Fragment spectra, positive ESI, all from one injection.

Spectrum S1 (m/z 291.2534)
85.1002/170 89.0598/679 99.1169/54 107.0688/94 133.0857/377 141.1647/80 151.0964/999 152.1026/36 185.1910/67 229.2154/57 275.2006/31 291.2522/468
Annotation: C16H35O4+; most likely C16H34O4 as [M+H]+. No structure assigned. Class: Organooxygen compounds. (p = 0.95). Observed at 369 s.
Possible structures for C16H34O4 [M+H]+ (probability): 0.30 2-[2-(2-decoxyethoxy)ethoxy]ethanol, CCCCCCCCCCOCCOCCOCCO; 0.16 2-[2-[2-(8-methylnonoxy)ethoxy]ethoxy]ethanol, CC(C)CCCCCCCOCCOCCOCCO; 0.06 2-[2-[2-(7-methylnonoxy)ethoxy]ethoxy]ethanol, CCC(C)CCCCCCOCCOCCOCCO; 0.06 2-[2-[2-(3-methylnonoxy)ethoxy]ethoxy]ethanol, CCCCCCC(C)CCOCCOCCOCCO; 0.42 not listed

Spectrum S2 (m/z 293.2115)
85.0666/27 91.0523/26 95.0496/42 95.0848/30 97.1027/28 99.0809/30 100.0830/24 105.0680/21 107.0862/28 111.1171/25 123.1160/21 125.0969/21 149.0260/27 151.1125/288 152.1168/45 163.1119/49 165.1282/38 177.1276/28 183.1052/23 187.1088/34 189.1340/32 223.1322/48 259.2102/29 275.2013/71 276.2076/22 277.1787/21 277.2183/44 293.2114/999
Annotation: The ion is C18H29O3+. (p = 0.97). Observed at 355 s.

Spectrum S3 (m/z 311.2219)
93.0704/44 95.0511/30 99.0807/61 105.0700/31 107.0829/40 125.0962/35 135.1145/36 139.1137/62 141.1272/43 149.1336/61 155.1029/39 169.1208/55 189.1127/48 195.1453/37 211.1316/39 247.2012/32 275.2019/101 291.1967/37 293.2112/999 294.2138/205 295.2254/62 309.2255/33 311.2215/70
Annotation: C18H31O4+; most likely C18H30O4 as [M+H]+. No structure assigned. (p = 0.95). Observed at 356 s.

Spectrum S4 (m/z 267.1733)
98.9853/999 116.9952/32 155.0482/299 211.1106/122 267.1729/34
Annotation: [M+H]+ of C12H27O4P: Tributyl phosphate, CCCCOP(=O)(OCCCC)OCCCC. Class: Organic phosphoric acids and derivatives. (p = 0.92). Observed at 364 s.
Possible structures for C12H27O4P [M+H]+ (probability): 0.92 Tributyl phosphate, CCCCOP(=O)(OCCCC)OCCCC; 0.08 not listed

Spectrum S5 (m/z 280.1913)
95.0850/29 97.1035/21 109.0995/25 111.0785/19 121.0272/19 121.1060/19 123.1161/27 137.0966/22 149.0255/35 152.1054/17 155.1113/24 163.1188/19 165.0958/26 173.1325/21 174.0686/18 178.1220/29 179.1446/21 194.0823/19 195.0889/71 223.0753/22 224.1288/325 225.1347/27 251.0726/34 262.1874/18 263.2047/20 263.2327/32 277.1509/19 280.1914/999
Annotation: C16H26NO3+; most likely C16H25NO3 as [M+H]+. No structure assigned. (p = 0.97). Observed at 366 s.
Possible structures for C16H25NO3 [M+H]+ (probability): 0.40 Axomadol, COc1cccc(C2(O)CC(O)CCC2CN(C)C)c1; 0.60 not listed

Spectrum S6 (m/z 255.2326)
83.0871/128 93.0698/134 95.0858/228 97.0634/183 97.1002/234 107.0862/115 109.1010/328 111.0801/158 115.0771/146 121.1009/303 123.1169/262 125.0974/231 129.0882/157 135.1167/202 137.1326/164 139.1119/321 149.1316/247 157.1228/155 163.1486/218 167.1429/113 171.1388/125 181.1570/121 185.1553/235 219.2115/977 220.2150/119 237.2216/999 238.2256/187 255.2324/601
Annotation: The ion is C16H31O2+. (p = 1.00). Observed at 360 s.

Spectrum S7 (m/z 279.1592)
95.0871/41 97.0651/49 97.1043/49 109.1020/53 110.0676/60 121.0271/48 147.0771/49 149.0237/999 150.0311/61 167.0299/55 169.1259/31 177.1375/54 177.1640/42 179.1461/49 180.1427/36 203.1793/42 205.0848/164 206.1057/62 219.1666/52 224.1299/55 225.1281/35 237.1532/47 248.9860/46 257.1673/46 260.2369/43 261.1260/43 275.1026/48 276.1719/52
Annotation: C16H23O4+; most likely C16H22O4 as [M+H]+. No structure assigned. Class: Benzene and substituted derivatives. (p = 0.97). Observed at 439 s.
Possible structures for C16H22O4 [M+H]+ (probability): 0.09 Dibutyl phthalate, CCCCOC(=O)c1ccccc1C(=O)OCCCC; 0.04 Diisobutyl phthalate, CC(C)COC(=O)c1ccccc1C(=O)OCC(C)C; 0.04 Butyl isobutyl phthalate, CCCCOC(=O)c1ccccc1C(=O)OCC(C)C; 0.03 Octyl hydrogen phthalate, CCCCCCCCOC(=O)c1ccccc1C(=O)O; 0.80 not listed

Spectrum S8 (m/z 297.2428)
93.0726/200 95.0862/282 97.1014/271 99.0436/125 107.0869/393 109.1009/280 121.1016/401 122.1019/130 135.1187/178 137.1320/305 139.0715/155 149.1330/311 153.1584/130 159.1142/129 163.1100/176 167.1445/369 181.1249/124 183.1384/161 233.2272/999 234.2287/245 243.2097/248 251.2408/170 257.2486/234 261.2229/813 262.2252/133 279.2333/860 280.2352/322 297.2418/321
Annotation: The ion is C18H33O3+. (p = 1.00). Observed at 408 s.

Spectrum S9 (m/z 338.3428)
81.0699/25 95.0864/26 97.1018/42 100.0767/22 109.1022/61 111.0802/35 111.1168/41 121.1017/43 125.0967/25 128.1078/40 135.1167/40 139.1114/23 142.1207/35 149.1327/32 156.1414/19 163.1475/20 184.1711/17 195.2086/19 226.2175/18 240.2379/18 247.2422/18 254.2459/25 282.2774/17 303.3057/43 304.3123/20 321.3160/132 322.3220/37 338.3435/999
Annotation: Level 3: C22H43NO | [M+H]+ | FA 22:1 amide or isomer. Double-bond position and branching are not determined. (fatty acid amide). Observed at 525 s.

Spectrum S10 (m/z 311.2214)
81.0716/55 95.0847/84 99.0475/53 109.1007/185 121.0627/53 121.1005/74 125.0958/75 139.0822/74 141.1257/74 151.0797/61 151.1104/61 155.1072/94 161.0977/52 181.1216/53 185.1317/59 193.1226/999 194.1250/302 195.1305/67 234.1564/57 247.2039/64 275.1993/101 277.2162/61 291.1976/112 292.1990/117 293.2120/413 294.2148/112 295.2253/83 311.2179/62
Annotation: The ion is C18H31O4+. (p = 0.96). Observed at 362 s.

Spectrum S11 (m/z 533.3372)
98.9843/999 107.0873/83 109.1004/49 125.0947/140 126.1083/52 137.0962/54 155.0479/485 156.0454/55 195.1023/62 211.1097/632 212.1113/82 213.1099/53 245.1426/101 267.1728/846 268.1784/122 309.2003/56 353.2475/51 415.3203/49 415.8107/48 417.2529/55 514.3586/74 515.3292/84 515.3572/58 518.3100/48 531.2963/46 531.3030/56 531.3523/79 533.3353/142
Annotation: The ion is C24H55O8P2+. Class: Organic phosphoric acids and derivatives. (p = 0.93). Observed at 365 s.

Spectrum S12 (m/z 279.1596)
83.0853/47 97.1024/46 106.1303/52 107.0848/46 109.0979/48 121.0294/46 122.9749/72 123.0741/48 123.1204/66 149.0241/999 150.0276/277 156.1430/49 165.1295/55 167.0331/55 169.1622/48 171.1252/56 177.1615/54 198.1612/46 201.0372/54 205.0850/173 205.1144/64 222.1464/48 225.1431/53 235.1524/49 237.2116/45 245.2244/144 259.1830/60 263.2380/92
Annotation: C16H23O4+; most likely C16H22O4 as [M+H]+. No structure assigned. Class: Benzene and substituted derivatives. (p = 0.92). Observed at 429 s.
Possible structures for C16H22O4 [M+H]+ (probability): 0.09 Dibutyl phthalate, CCCCOC(=O)c1ccccc1C(=O)OCCCC; 0.05 Diisobutyl phthalate, CC(C)COC(=O)c1ccccc1C(=O)OCC(C)C; 0.86 not listed

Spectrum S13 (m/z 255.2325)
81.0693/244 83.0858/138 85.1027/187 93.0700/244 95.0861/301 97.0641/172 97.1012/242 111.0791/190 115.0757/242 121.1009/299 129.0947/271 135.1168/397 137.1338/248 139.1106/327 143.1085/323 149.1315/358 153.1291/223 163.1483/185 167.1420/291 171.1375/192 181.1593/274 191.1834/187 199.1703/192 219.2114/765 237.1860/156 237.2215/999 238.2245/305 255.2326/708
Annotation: The ion is C16H31O2+. Class: Fatty Acyls. (p = 1.00). Observed at 359 s.

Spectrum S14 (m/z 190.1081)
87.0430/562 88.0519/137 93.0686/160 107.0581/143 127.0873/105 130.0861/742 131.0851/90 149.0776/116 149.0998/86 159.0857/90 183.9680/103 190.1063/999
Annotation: The ion is C8H16NO4+. (p = 0.94). Observed at 578 s.

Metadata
Listed for the study as a whole: Homo sapiens, environmental samples
Mass spectrometer: maXis
Study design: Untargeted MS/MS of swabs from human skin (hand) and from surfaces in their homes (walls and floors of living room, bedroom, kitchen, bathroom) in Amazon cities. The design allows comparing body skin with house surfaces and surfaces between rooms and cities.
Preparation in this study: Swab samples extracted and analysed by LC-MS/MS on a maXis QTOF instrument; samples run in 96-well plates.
Run details: material: house wall surface
Project: Amazon skin and environmental samples
Repository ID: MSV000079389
